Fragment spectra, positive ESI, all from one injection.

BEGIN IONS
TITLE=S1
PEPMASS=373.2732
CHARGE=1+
55.8930 6
81.0698 7 C6H9+
89.9427 6
95.0849 7 C7H11+
105.0699 8 C8H9+
107.0853 6 C8H11+
109.1011 7 C8H13+
159.1170 7 C12H15+
213.1640 9 C16H21+
261.1834 8 C17H25O2+
355.2624 100 C24H35O2+ (loss of H2O)
373.2729 28 precursor
END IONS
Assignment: The ion is C24H37O3+. Class: Steroids and steroid derivatives. Eluted at 3.8 min.

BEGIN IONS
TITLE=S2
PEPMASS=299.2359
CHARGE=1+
81.0698 7 C6H9+
85.0646 7 C5H9O+
95.0853 13 C7H11+
107.0849 11 C8H11+
109.1009 11 C8H13+
119.0854 12 C9H11+
121.1007 7 C9H13+
123.1164 8 C9H15+
133.1007 8 C10H13+
145.1007 9 C11H13+
147.1167 10 C11H15+
159.1163 14 C12H15+
161.1321 8 C12H17+
171.1164 9 C13H15+
173.1322 7 C13H17+
185.1319 8 C14H17+
187.1476 6 C14H19+
225.1634 8 C17H21+ (loss of C4H10O)
241.1949 7 C18H25+ (loss of C3H6O)
255.2102 18 C19H27+ (loss of C2H4O)
281.2253 34 C21H29+ (loss of H2O)
299.2357 100 precursor
END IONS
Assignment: [M+H-H2O]+, C21H32O2, C12CCC(C(C)=O)C1(C)CCC1C2CC=C2CC(O)CCC21C, pregnenolone [level 2]. Class: Lipids and lipid-like molecules / Steroids and steroid derivatives. Eluted at 4.9 min.

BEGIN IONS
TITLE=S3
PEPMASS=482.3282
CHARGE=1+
75.0264 100 C3H7S+
81.0698 3
92.0526 26 C3H10NS+
107.0854 3
119.0854 3
147.1168 3
159.1170 4
174.0948 18 C8H16NOS+
185.1322 3
199.1478 9 C15H19+
209.1317 12 C16H17+
211.1482 3
213.1628 13 C16H21+
227.1426 9 C16H19O+
227.1793 5 C17H23+
241.1949 3
319.2410 12 C24H31+
337.2505 31
338.2567 3
428.2971 56 C27H42NOS+ (loss of 3 H2O)
429.3000 12
446.3111 7
END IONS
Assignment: Ion C27H48NO4S+, likely [M+H]+ of C27H47NO4S; structure open. Class: Steroids and steroid derivatives. Eluted at 5.1 min.
Candidates for C27H47NO4S [M+H]+, with the chance of each: 0.45 CSCCNC(=O)CCC(C)C1CCC2C3C(O)CC4CC(O)CCC4(C)C3CC(O)C12C; 0.14 CSCCNC(=O)CCC(C)C1CCC2C3C(O)C(O)C4CC(O)CCC4(C)C3CCC12C; 0.03 CSCCNC(=O)CCC(C)C1C(O)CC2C3C(O)CC4CC(O)CCC4(C)C3CCC21C (in silico); 0.38 not listed

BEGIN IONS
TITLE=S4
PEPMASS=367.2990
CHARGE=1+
81.0698 6 C6H9+
121.1009 8 C9H13+
131.0851 7 C10H11+
145.1000 6 C11H13+
147.1164 7 C11H15+
159.1165 100 C12H15+
173.1325 12 C13H17+
204.0056 6
237.2043 5
367.2994 68 precursor
END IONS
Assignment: Tentative composition C26H39O+. Eluted at 6.4 min.

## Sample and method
Species: Rattus
Instrument: Q Exactive
Preparation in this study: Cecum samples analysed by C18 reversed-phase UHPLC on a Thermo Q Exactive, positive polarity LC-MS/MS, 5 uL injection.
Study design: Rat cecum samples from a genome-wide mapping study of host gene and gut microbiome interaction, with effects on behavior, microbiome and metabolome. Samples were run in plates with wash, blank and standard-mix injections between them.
Material: cecum
Method: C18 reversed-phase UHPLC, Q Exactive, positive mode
Project: SEED - Rat Cecum
